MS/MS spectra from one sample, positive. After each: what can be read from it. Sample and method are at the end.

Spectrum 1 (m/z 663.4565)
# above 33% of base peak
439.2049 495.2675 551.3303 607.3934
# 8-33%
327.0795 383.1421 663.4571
[M+H]+ of Tris(2,4-di-tert-butylphenyl)phosphate (C42H63O4P); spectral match. CC(C)(C)c1ccc(OP(=O)(Oc2ccc(C(C)(C)C)cc2C(C)(C)C)Oc2ccc(C(C)(C)C)cc2C(C)(C)C)c(C(C)(C)C)c1. Belongs to Organic phosphoric acids and derivatives. tR 366 s. Energy setting: 30.
Peak assignments: m/z 383.1421 C22H24O4P+; m/z 439.2049 C26H32O4P+; m/z 495.2675 C30H40O4P+; m/z 551.3303 C34H48O4P+; m/z 607.3934 C38H56O4P+; m/z 663.4571 precursor

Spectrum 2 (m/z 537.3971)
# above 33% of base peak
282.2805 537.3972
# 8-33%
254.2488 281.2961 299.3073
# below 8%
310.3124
No confident match or formula. tR 357 s. Energy setting: 30.

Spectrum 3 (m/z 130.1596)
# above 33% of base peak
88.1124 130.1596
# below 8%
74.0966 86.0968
The ion is C8H20N+. Likely class: Organonitrogen compounds. (p = 1.00). tR 357 s. Energy setting: 30.
Peak assignments: m/z 74.0966 C4H12N+; m/z 86.0968 C5H12N+; m/z 88.1124 C5H14N+; m/z 130.1596 precursor

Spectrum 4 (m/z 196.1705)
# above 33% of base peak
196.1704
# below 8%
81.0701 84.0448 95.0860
The ion is C12H22NO+. (p = 1.00). tR 358 s. Energy setting: 30.
Peak assignments: m/z 81.0701 C6H9+; m/z 84.0448 C4H6NO+; m/z 95.0860 C7H11+; m/z 196.1704 precursor

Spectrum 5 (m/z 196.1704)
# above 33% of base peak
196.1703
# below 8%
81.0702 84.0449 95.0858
The ion is C12H22NO+. (p = 1.00). tR 365 s. Energy setting: 30.
Peak assignments: m/z 81.0702 C6H9+; m/z 84.0449 C4H6NO+; m/z 95.0858 C7H11+; m/z 196.1703 precursor

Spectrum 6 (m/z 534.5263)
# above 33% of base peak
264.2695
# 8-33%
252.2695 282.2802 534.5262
[M+H-H2O]+ of Cer 18:1;O2/17:0, C35H69NO3 (rule-based lipid annotation). tR 365 s. Energy setting: 30.
Peak assignments: m/z 252.2695 C17H34N+; m/z 264.2695 C18H34N+; m/z 282.2802 C18H36NO+; m/z 534.5262 precursor

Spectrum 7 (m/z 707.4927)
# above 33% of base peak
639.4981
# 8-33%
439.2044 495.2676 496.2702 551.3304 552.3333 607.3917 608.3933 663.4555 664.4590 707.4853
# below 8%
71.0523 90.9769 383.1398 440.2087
Unassigned. tR 365 s. Energy setting: 30.

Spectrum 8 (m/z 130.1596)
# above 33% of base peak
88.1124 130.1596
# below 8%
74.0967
The ion is C8H20N+. Likely class: Organonitrogen compounds. (p = 1.00). tR 360 s. Energy setting: 30.
Peak assignments: m/z 74.0967 C4H12N+; m/z 88.1124 C5H14N+; m/z 130.1596 precursor

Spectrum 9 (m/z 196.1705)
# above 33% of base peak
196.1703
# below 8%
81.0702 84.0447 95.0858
The ion is C12H22NO+. (p = 1.00). tR 360 s. Energy setting: 30.
Peak assignments: m/z 81.0702 C6H9+; m/z 84.0447 C4H6NO+; m/z 95.0858 C7H11+; m/z 196.1703 precursor

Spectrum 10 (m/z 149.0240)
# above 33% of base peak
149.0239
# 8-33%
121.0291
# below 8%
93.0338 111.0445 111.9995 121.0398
The ion is C8H5O3+. Possibly formed in the source. (p = 1.00). tR 359 s. Energy setting: 30.
Peak assignments: m/z 93.0338 C6H5O+; m/z 121.0291 C7H5O2+; m/z 149.0239 precursor

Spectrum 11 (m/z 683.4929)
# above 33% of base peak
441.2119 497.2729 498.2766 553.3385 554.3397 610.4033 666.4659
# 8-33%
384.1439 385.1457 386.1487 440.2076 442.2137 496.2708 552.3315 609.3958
Unassigned. tR 364 s. Energy setting: 30.

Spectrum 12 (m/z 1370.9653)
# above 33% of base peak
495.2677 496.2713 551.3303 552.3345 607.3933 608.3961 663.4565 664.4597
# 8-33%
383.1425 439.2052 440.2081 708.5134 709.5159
Unassigned. tR 365 s. Energy setting: 30.

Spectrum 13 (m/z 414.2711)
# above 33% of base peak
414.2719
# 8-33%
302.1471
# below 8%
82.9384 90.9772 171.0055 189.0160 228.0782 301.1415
Unknown. tR 357 s. Energy setting: 30.

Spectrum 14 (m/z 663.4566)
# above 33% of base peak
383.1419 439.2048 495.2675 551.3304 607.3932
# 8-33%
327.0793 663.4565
Neutral formula C42H63O4P ([M+H]+); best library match Tris(2,4-di-tert-butylphenyl)phosphate, SMILES CC(C)(C)c1ccc(OP(=O)(Oc2ccc(C(C)(C)C)cc2C(C)(C)C)Oc2ccc(C(C)(C)C)cc2C(C)(C)C)c(C(C)(C)C)c1. Compound class: Organic acids and derivatives > Organic phosphoric acids and derivatives. tR 361 s. Energy setting: 30.
Peak assignments: m/z 383.1419 C22H24O4P+; m/z 439.2048 C26H32O4P+; m/z 495.2675 C30H40O4P+; m/z 551.3304 C34H48O4P+; m/z 607.3932 C38H56O4P+; m/z 663.4565 precursor

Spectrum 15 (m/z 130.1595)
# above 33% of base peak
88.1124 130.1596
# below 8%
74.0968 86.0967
The ion is C8H20N+. Likely class: Organonitrogen compounds. (p = 1.00). tR 364 s. Energy setting: 30.
Peak assignments: m/z 74.0968 C4H12N+; m/z 88.1124 C5H14N+; m/z 130.1596 precursor

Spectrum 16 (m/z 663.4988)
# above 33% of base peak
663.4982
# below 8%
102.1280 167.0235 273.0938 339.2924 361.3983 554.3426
Unknown. tR 358 s. Energy setting: 30.

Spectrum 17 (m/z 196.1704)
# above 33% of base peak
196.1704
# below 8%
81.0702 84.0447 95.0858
The ion is C12H22NO+. (p = 1.00). tR 363 s. Energy setting: 30.
Peak assignments: m/z 81.0702 C6H9+; m/z 84.0447 C4H6NO+; m/z 95.0858 C7H11+; m/z 196.1704 precursor

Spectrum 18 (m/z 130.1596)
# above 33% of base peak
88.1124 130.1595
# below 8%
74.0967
The ion is C8H20N+. Likely class: Organonitrogen compounds. (p = 1.00). tR 362 s. Energy setting: 30.
Peak assignments: m/z 74.0967 C4H12N+; m/z 88.1124 C5H14N+; m/z 130.1595 precursor

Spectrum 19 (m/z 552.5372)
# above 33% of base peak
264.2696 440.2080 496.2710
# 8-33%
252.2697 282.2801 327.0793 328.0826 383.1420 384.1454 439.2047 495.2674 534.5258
ceramide; Cer 18:1;O2/17:0; C35H69NO3; [M+H]+. tR 362 s. Energy setting: 30.
Peak assignments: m/z 252.2697 C17H34N+; m/z 264.2696 C18H34N+; m/z 282.2801 C18H36NO+; m/z 534.5258 C35H68NO2+

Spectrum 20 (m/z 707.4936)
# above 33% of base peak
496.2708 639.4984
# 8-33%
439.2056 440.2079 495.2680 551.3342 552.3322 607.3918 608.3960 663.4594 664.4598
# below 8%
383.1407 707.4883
Unknown. tR 363 s. Energy setting: 30.

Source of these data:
Sample origin: Homo sapiens
Mass spectrometer: Thermo Q Exactive Plus Orbitrap
Study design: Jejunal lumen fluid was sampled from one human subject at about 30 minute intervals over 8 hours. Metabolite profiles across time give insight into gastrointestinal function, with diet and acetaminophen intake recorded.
Sample metadata: time: time point 8; method: CSH, positive mode; material: jejunum lumen supernatant; factor: Time point 8
Data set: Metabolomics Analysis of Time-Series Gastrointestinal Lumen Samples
